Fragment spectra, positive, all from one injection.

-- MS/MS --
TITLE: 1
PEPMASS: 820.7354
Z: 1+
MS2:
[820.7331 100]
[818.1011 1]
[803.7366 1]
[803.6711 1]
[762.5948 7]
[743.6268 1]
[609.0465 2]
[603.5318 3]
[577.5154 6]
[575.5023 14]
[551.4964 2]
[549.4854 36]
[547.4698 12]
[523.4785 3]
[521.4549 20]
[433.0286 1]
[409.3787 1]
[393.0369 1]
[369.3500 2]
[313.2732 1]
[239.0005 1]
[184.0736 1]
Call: [M+NH4]+ of TG 48:2, C51H94O6 (rule-based lipid annotation). RT 745 s.
Peaks: m/z 369.3500 C27H45+; m/z 521.4549 C33H61O4+; m/z 547.4698 C35H63O4+; m/z 549.4854 C35H65O4+; m/z 575.5023 C37H67O4+; m/z 603.5318 C39H71O4+; m/z 820.7331 C51H98NO6+ (precursor)

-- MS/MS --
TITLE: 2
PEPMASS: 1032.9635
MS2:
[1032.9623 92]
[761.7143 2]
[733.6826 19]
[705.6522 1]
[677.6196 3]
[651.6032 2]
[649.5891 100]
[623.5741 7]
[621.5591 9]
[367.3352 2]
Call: Unassigned. RT 791 s.

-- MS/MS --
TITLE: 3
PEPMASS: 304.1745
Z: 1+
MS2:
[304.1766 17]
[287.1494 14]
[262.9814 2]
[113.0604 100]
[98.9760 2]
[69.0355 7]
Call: Ion formula C14H26NO6+; adduct and structure open. Class: Carboxylic acids and derivatives. Confidence 1.00. RT 1169 s.
Peaks: m/z 113.0604 C6H9O2+; m/z 287.1494 C14H23O6+ loss of NH3; m/z 304.1766 C14H26NO6+ (precursor)

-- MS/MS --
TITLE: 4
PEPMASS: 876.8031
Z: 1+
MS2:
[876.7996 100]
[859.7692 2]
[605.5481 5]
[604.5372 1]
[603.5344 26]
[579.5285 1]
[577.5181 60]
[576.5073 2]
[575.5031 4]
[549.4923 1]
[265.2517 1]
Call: triacylglycerol; TG 52:2; C55H102O6; [M+NH4]+. RT 1007 s.
Peaks: m/z 575.5031 C37H67O4+; m/z 577.5181 C37H69O4+; m/z 603.5344 C39H71O4+; m/z 605.5481 C39H73O4+; m/z 876.7996 C55H106NO6+ (precursor)

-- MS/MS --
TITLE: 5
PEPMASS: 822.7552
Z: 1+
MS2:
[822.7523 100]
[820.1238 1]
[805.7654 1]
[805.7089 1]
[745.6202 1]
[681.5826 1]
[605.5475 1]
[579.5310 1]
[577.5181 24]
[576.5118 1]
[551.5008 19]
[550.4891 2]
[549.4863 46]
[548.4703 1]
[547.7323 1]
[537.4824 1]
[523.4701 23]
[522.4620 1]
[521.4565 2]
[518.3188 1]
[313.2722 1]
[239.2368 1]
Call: Level 3: TG 48:1 | C51H96O6 | [M+NH4]+. RT 838 s.
Peaks: m/z 521.4565 C33H61O4+; m/z 523.4701 C33H63O4+; m/z 549.4863 C35H65O4+; m/z 551.5008 C35H67O4+; m/z 577.5181 C37H69O4+; m/z 822.7523 C51H100NO6+ (precursor)

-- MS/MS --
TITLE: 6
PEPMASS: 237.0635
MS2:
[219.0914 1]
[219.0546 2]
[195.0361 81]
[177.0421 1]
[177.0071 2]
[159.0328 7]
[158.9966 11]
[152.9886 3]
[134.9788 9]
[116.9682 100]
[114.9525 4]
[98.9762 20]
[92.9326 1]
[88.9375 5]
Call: No confident match or formula. RT 1130 s.

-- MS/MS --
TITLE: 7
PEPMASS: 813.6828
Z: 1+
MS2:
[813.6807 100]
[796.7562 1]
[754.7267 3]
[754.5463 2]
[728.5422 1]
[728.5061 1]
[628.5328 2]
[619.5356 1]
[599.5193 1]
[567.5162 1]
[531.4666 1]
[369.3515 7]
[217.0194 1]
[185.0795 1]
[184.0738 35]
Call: SM 42:2;O2, C47H93N2O6P, [M+H]+; sphingomyelin by its class-specific fragments. RT 757 s.
Peaks: m/z 184.0738 C5H15NO4P+; m/z 369.3515 C27H45+; m/z 813.6807 C47H94N2O6P+ (precursor)

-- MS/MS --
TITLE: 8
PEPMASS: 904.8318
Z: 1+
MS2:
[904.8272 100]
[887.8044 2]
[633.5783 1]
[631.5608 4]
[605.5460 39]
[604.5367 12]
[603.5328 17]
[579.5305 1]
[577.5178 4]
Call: Lipid: TG 54:2 (C57H106O6, [M+NH4]+). Only the total of carbons and double bonds is known. RT 1030 s.
Peaks: m/z 577.5178 C37H69O4+; m/z 603.5328 C39H71O4+; m/z 887.8044 C57H107O6+ loss of NH3; m/z 904.8272 C57H110NO6+ (precursor)

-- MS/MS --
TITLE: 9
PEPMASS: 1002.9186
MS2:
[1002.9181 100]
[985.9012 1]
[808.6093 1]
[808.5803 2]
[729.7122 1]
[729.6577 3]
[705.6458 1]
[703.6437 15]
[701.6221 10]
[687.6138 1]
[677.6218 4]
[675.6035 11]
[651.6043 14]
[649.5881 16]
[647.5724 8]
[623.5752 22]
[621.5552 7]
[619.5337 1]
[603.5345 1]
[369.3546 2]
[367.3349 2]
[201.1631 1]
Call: No annotation. RT 741 s.

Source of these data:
Source: Homo sapiens
Material: cultured liver cells
Strain: HepG2
Method: positive mode QTOF
Project: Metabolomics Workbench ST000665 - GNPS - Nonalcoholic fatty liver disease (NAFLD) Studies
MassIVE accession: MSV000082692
